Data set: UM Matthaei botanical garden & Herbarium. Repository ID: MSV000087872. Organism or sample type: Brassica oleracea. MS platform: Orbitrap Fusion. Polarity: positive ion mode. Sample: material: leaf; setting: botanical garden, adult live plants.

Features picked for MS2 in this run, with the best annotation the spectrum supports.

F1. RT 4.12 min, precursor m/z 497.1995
**tall (> 33 %)** 289.0527 [C9H14NaO9+],497.1995 [precursor]
**medium (8–33 %)** 245.0624 [C8H14NaO7+],335.3978,411.1992 [C19H32NaO8+ (loss of C3H2O3)],423.1227,453.2091 [C21H34NaO9+ (loss of CO2)],479.1888 [C22H32NaO10+ (loss of H2O)]
**short (≤ 8 %)** 76.0397,181.0969,214.8914,231.1354 [C13H20NaO2+],253.0574,287.0373 [C9H12NaO9+],301.2771,308.8065,335.3604,347.2070 [C17H31O7+ (loss of C5H3NaO4)],356.2490,447.2699,461.1835
Interpretation: C22H34NaO11+; most likely C22H34O11 as [M+Na]+. No structure assigned.

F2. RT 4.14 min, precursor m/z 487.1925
**tall (> 33 %)** 130.0652 [C9H8N+],244.0966 [C14H14NO3+],262.1073 [C14H16NO4+],308.1124 [C15H18NO6+ (loss of C6H13NO5)]
**medium (8–33 %)** 163.0386 [C9H7O3+]
**short (≤ 8 %)** 82.9281,85.0289 [C4H5O2+],86.0969 [C5H12N+],145.0492 [C6H9O4+],209.0108,290.0993,308.1479,335.3689,335.4083
Interpretation: C21H31N2O11+; most likely C21H27NO11 as [M+NH4]+. No structure assigned.

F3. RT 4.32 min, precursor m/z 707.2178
**tall (> 33 %)** 177.0546 [C10H9O3+],207.0651 [C11H11O4+]
**medium (8–33 %)** 175.0390 [C10H7O3+]
**short (≤ 8 %)** 145.0285 [C9H5O2+],351.1060 [C17H19O8+],369.1176
Interpretation: Composition C33H39O17+; not identified further. Likely class: Cinnamic acids and derivatives.
Possible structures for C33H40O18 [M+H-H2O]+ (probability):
  2-Feruloyl-1-sinapoylgentiobiose, COc1cc(C=CC(=O)OC2C(OC(=O)C=Cc3cc(OC)c(O)c(OC)c3)OC(COC3OC(CO)C(O)C(O)C3O)C(O)C2O)ccc1O: 6%
  Arillanin A, COc1cc(C=CC(=O)OC2C(O)C(CO)OC2(CO)OC2OC(COC(=O)C=Cc3cc(OC)c(O)c(OC)c3)C(O)C(O)C2O)ccc1O: 4%
  COc1cc(C=CC(=O)OC2C(O)C(CO)OC(OC3(CO)OC(COC(=O)C=Cc4cc(OC)c(O)c(OC)c4)C(O)C3O)C2O)ccc1O: 3%
  not listed: 87%

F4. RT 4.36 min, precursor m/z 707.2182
**tall (> 33 %)** 177.0546 [C10H9O3+],207.0652 [C11H11O4+]
**medium (8–33 %)** 175.0389 [C10H7O3+]
**short (≤ 8 %)** 145.0282 [C9H5O2+],321.0976 [C16H17O7+],339.1061 [C16H19O8+]
Interpretation: Composition C33H39O17+; not identified further.
Possible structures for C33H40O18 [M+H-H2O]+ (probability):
  2-Feruloyl-1-sinapoylgentiobiose, COc1cc(C=CC(=O)OC2C(OC(=O)C=Cc3cc(OC)c(O)c(OC)c3)OC(COC3OC(CO)C(O)C(O)C3O)C(O)C2O)ccc1O: 6%
  Arillanin A, COc1cc(C=CC(=O)OC2C(O)C(CO)OC2(CO)OC2OC(COC(=O)C=Cc3cc(OC)c(O)c(OC)c3)C(O)C(O)C2O)ccc1O: 4%
  COc1cc(C=CC(=O)OC2C(O)C(CO)OC(OC3(CO)OC(COC(=O)C=Cc4cc(OC)c(O)c(OC)c4)C(O)C3O)C2O)ccc1O: 3%
  not listed: 87%

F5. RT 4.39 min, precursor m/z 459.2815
**tall (> 33 %)** 72.0814 [C4H10N+],86.0970 [C5H12N+],229.1180 [C10H17N2O4+],231.1701 [C11H23N2O3+],328.1867 [C15H26N3O5+ (loss of C6H13NO2)]
**medium (8–33 %)** 201.1232 [C9H17N2O3+],215.1021 [C9H15N2O4+],335.4058
**short (≤ 8 %)** 82.9224,132.1014 [C6H14NO2+],144.9781,187.1073 [C8H15N2O3+],227.1757 [C12H23N2O2+],300.1916 [C14H26N3O4+ (loss of C7H13NO3)],346.1973 [C15H28N3O6+ (loss of C6H11NO)]
Interpretation: C21H39N4O7+; most likely C21H38N4O7 as [M+H]+. No structure assigned.

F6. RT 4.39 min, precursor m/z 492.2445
**tall (> 33 %)** 109.0651 [C7H9O+],133.1012 [C10H13+],173.1326 [C13H17+],191.1429 [C13H19O+],209.1535 [C13H21O2+]
**medium (8–33 %)** 83.0497 [C5H7O+],85.0289 [C4H5O2+],105.0185 [C3H5O4+],107.0857 [C8H11+],109.0283 [C6H5O2+],109.1013 [C8H13+],127.0390 [C6H7O3+],139.1115 [C9H15O+],145.0494 [C6H9O4+],149.1324 [C11H17+],153.0908 [C9H13O2+]
**short (≤ 8 %)** 81.0705 [C6H9+],95.0495 [C6H7O+],97.0288 [C5H5O2+],97.0652 [C6H9O+],99.0443 [C5H7O2+],119.0859 [C9H11+],121.1013 [C9H13+],147.1166 [C11H15+],151.1118 [C10H15O+],159.0293 [C6H7O5+],227.1638 [C13H23O3+],231.0499 [C9H11O7+]
Interpretation: C22H38NO11+; most likely C22H34O11 as [M+NH4]+. No structure assigned.

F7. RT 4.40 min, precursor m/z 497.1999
**tall (> 33 %)** 453.2092 [C21H34NaO9+ (loss of CO2)],497.1989 [precursor]
**medium (8–33 %)** 289.0524 [C9H14NaO9+],411.1968
**short (≤ 8 %)** 50.0544,84.0813,126.1312,195.9631,231.1342,249.1468 [C13H22NaO3+],271.0424 [C9H12NaO8+],320.0752,320.1097,435.1982 [C21H32NaO8+ (loss of CH2O3)],479.1794
Interpretation: C22H34NaO11+; most likely C22H34O11 as [M+Na]+. No structure assigned.

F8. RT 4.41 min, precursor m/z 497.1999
**tall (> 33 %)** 289.0525 [C9H14NaO9+],497.1991 [precursor]
**medium (8–33 %)** 411.1989 [C19H32NaO8+ (loss of C3H2O3)],453.2094 [C21H34NaO9+ (loss of CO2)]
**short (≤ 8 %)** 51.9945,135.1605,197.1380,245.0640 [C8H14NaO7+],249.1462 [C13H22NaO3+],271.0418 [C9H12NaO8+],373.9619,423.1315,435.1988 [C21H32NaO8+ (loss of CH2O3)],470.2617,479.1875 [C22H32NaO10+ (loss of H2O)]
Interpretation: C22H34NaO11+; most likely C22H34O11 as [M+Na]+. No structure assigned.

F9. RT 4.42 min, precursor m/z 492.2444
**tall (> 33 %)** 175.1481 [C13H19+],191.1430 [C13H19O+]
**medium (8–33 %)** 85.0290 [C4H5O2+],105.0186 [C3H5O4+],107.0860 [C8H11+],109.0651 [C7H9O+],127.0391 [C6H7O3+],133.1011 [C10H13+],153.0910 [C9H13O2+],173.1324 [C13H17+],209.1534 [C13H21O2+]
**short (≤ 8 %)** 81.0705,83.0498,97.0287,99.0447 [C5H7O2+],109.0285,109.1016 [C8H13+],119.0857 [C9H11+],121.1012,135.0802 [C9H11O+],135.1169 [C10H15+],139.1118 [C9H15O+],145.0495 [C6H9O4+],147.1171 [C11H15+],149.1325 [C11H17+],163.1478 [C12H19+],227.1645 [C13H23O3+],231.0496 [C9H11O7+]
Interpretation: C22H38NO11+; most likely C22H34O11 as [M+NH4]+. No structure assigned.

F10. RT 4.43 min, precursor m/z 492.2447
**tall (> 33 %)** 175.1480 [C13H19+]
**medium (8–33 %)** 107.0858 [C8H11+],133.1012 [C10H13+],173.1325 [C13H17+],191.1429 [C13H19O+]
**short (≤ 8 %)** 85.0290,105.0184 [C3H5O4+],119.0858 [C9H11+],127.0393 [C6H7O3+],145.0498 [C6H9O4+],209.1539
Interpretation: C22H38NO11+; most likely C22H34O11 as [M+NH4]+. No structure assigned.

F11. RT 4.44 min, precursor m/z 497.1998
**tall (> 33 %)** 289.0527 [C9H14NaO9+],453.2089 [C21H34NaO9+ (loss of CO2)],497.1990 [precursor]
**short (≤ 8 %)** 160.0817,173.1308,201.0182,231.1350,245.0632 [C8H14NaO7+],249.1450,271.0417 [C9H12NaO8+],314.1742,411.1984 [C19H32NaO8+ (loss of C3H2O3)],435.1970,479.1867 [C22H32NaO10+ (loss of H2O)]
Interpretation: C22H34NaO11+; most likely C22H34O11 as [M+Na]+. No structure assigned.

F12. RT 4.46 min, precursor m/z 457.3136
**tall (> 33 %)** 457.3131 [precursor]
**medium (8–33 %)** 86.0969 [C5H12N+],285.1919 [C13H25N4O3+ (loss of C8H16N2O2)]
**short (≤ 8 %)** 128.1072 [C7H14NO+],130.0863 [C6H12NO2+],156.1019 [C8H14NO2+],156.1133 [C7H14N3O+],172.1080 [C7H14N3O2+],189.1340 [C7H17N4O2+],269.1864 [C14H25N2O3+ (loss of C7H16N4O2)],335.4139,439.3024 [C21H39N6O4+ (loss of H2O)]
Interpretation: C21H41N6O5+; most likely C21H40N6O5 as [M+H]+. No structure assigned.

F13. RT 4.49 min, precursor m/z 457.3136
**tall (> 33 %)** 457.3131 [precursor]
**medium (8–33 %)** 86.0969 [C5H12N+],285.1920 [C13H25N4O3+ (loss of C8H16N2O2)]
**short (≤ 8 %)** 109.0649 [C7H9O+],128.1071 [C7H14NO+],130.0861 [C6H12NO2+],156.1130 [C7H14N3O+],172.1076 [C7H14N3O2+],189.1354 [C7H17N4O2+],191.1425 [C13H19O+],269.1861 [C14H25N2O3+ (loss of C7H16N4O2)],424.3552
Interpretation: C21H41N6O5+; most likely C21H40N6O5 as [M+H]+. No structure assigned.

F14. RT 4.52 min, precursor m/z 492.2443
**tall (> 33 %)** 175.1481 [C13H19+],191.1429 [C13H19O+],209.1534 [C13H21O2+]
**medium (8–33 %)** 85.0288 [C4H5O2+],105.0186 [C3H5O4+],109.0652 [C7H9O+],109.1016 [C8H13+],121.1011 [C9H13+],127.0393 [C6H7O3+],130.0867,133.1012 [C10H13+],145.0495 [C6H9O4+],151.1118 [C10H15O+],153.0906 [C9H13O2+],163.1479 [C12H19+],167.1431 [C11H19O+],173.1326 [C13H17+],193.1588 [C13H21O+],227.1639 [C13H23O3+]
**short (≤ 8 %)** 83.0860 [C6H11+],97.0288 [C5H5O2+],107.0856 [C8H11+],119.0857 [C9H11+],123.1173 [C9H15+],135.1168 [C10H15+],147.1167 [C11H15+],149.1328 [C11H17+],165.1270 [C11H17O+]
Interpretation: C22H38NO11+; most likely C22H34O11 as [M+NH4]+. No structure assigned.

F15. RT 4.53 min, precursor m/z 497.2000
**tall (> 33 %)** 497.1992 [precursor]
**medium (8–33 %)** 289.0535 [C9H14NaO9+],453.2090 [C21H34NaO9+ (loss of CO2)]
**short (≤ 8 %)** 57.0562,58.0396,129.0370,156.8222,213.2698,219.2537,227.0512,245.0627 [C8H14NaO7+],249.1456 [C13H22NaO3+],270.1818,271.0419 [C9H12NaO8+],282.0235,324.3492,352.3668,398.6743,411.1977 [C19H32NaO8+ (loss of C3H2O3)]
Interpretation: C22H34NaO11+; most likely C22H34O11 as [M+Na]+. No structure assigned.

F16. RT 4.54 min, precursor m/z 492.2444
**tall (> 33 %)** 175.1479 [C13H19+],209.1535 [C13H21O2+]
**medium (8–33 %)** 85.0288 [C4H5O2+],105.0187 [C3H5O4+],109.0649 [C7H9O+],109.1015 [C8H13+],127.0393 [C6H7O3+],133.1013 [C10H13+],147.1164 [C11H15+],149.1323 [C11H17+],151.1115 [C10H15O+],153.0909 [C9H13O2+],167.1434 [C11H19O+],173.1322 [C13H17+],191.1430 [C13H19O+],193.1589 [C13H21O+],227.1639 [C13H23O3+]
**short (≤ 8 %)** 83.0495 [C5H7O+],97.0286 [C5H5O2+],99.0444 [C5H7O2+],107.0855 [C8H11+],109.0289 [C6H5O2+],119.0857 [C9H11+],121.1014 [C9H13+],123.1168 [C9H15+],130.0862,145.0495 [C6H9O4+],163.1484 [C12H19+]
Interpretation: C22H38NO11+; most likely C22H34O11 as [M+NH4]+. No structure assigned.

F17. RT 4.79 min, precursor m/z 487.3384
**tall (> 33 %)** 129.0659 [C5H9N2O2+],130.0499 [C5H8NO3+],147.0763 [C5H11N2O3+]
**medium (8–33 %)** 81.0705 [C6H9+],84.0449 [C4H6NO+],95.0859 [C7H11+],101.0713 [C4H9N2O+],123.1170 [C9H15+],149.1323 [C11H17+],287.2372,305.2468 [C20H33O2+ (loss of C5H14N2O5)],315.1908 [C15H27N2O5+ (loss of C10H20O2)],421.3064 [C24H41N2O4+ (loss of CH6O3)]
**short (≤ 8 %)** 83.0607 [C4H7N2+],102.0554 [C4H8NO2+],107.0859 [C8H11+],109.1016 [C8H13+],121.1013 [C9H13+],135.1165 [C10H15+],137.1323 [C10H17+],161.1325 [C12H17+],189.1637 [C14H21+],275.2377 [C19H31O+],293.2481 [C19H33O2+ (loss of C6H14N2O5)],298.1649 [C15H24NO5+ (loss of C10H23NO2)],433.3062 [C25H41N2O4+ (loss of 3 H2O)],439.3165 [C24H43N2O5+ (loss of CH4O2)],451.3155 [C25H43N2O5+ (loss of 2 H2O)]
Interpretation: C25H47N2O7+; most likely C25H46N2O7 as [M+H]+. No structure assigned.

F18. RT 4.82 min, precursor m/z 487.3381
**tall (> 33 %)** 129.0660 [C5H9N2O2+],147.0764 [C5H11N2O3+]
**medium (8–33 %)** 81.0704 [C6H9+],84.0449 [C4H6NO+],95.0860 [C7H11+],101.0716 [C4H9N2O+],123.1171 [C9H15+],130.0501 [C5H8NO3+],137.1326 [C10H17+],149.1325 [C11H17+],305.2476 [C20H33O2+ (loss of C5H14N2O5)],315.1913 [C15H27N2O5+ (loss of C10H20O2)],439.3184 [C24H43N2O5+ (loss of CH4O2)],451.3166 [C25H43N2O5+ (loss of 2 H2O)]
**short (≤ 8 %)** 102.0554 [C4H8NO2+],105.0704 [C8H9+],107.0858 [C8H11+],109.1015 [C8H13+],121.1013 [C9H13+],139.1117 [C9H15O+],147.1170 [C11H15+],161.1324 [C12H17+],285.1803 [C14H25N2O4+],287.2364,293.2480 [C19H33O2+ (loss of C6H14N2O5)],383.2510,433.3046,434.2881
Interpretation: C25H47N2O7+; most likely C25H46N2O7 as [M+H]+. No structure assigned.

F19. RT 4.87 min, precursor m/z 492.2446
**tall (> 33 %)** 209.1535 [C13H21O2+]
**medium (8–33 %)** 151.1116 [C10H15O+],167.1430 [C11H19O+],207.1017 [C12H15O3+],281.1385 [C15H21O5+]
**short (≤ 8 %)** 83.0861,85.0288,161.0961,165.0911 [C10H13O2+],179.1066 [C11H15O2+],191.1434 [C13H19O+],299.1488 [C15H23O6+ (loss of C7H15NO5)],335.3667,335.4049
Interpretation: C22H38NO11+; most likely C22H34O11 as [M+NH4]+. No structure assigned.

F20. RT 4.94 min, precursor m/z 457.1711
**tall (> 33 %)** 133.1012 [C10H13+],161.0960 [C11H13O+],189.0909 [C12H13O2+]
**medium (8–33 %)** 99.0444 [C5H7O2+],105.0702 [C8H9+],121.1013 [C9H13+],141.0182 [C6H5O4+],143.0703 [C7H11O3+],151.0752 [C9H11O2+],163.1115 [C11H15O+],173.0809 [C8H13O4+],179.1066 [C11H15O2+],207.1018 [C12H15O3+],253.1431 [C14H21O4+],263.1275 [C15H19O4+ (loss of C6H10O7)],281.1383 [C15H21O5+ (loss of C6H8O6)],319.1177 [C17H19O6+ (loss of C4H10O5)],337.1274 [C17H21O7+ (loss of C4H8O4)],365.1242 [C18H21O8+ (loss of C3H8O3)]
**short (≤ 8 %)** 107.0858 [C8H11+],133.0648 [C9H9O+],145.1012 [C11H13+],235.1338 [C14H19O3+],244.1090,255.1012,273.1111 [C16H17O4+ (loss of C5H12O7)],283.0959,301.1068
Interpretation: Composition C21H29O11+; not identified further.

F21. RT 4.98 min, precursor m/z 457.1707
**tall (> 33 %)** 209.1535 [C13H21O2+]
**medium (8–33 %)** 151.1116 [C10H15O+],161.0961 [C11H13O+]
**short (≤ 8 %)** 85.0290 [C4H5O2+],105.0703,127.0392 [C6H7O3+],133.1010,137.0961 [C9H13O+],149.1324,165.1276 [C11H17O+],189.0918 [C12H13O2+],191.1426 [C13H19O+],253.1423
Interpretation: Formula only (level 4): ion C21H29O11+; adduct uncertain.

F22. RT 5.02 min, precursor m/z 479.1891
**tall (> 33 %)** 435.1987 [C21H32NaO8+ (loss of CO2)],479.1884 [precursor]
**medium (8–33 %)** 393.1879 [C19H30NaO7+ (loss of C3H2O3)]
**short (≤ 8 %)** 231.1356 [C13H20NaO2+],245.0626,271.0420 [C9H12NaO8+],289.0528 [C9H14NaO9+ (loss of C13H18O)],375.1793,417.1885 [C21H30NaO7+ (loss of CH2O3)]
Interpretation: C22H32NaO10+; most likely C22H32O10 as [M+Na]+. No structure assigned.
Possible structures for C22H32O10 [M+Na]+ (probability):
  CC1=CC(=O)CC(C)(C)C1C=CC(C)OC1OC(COC(=O)CC(=O)O)C(O)C(O)C1O (in silico): 16%
  not listed: 84%
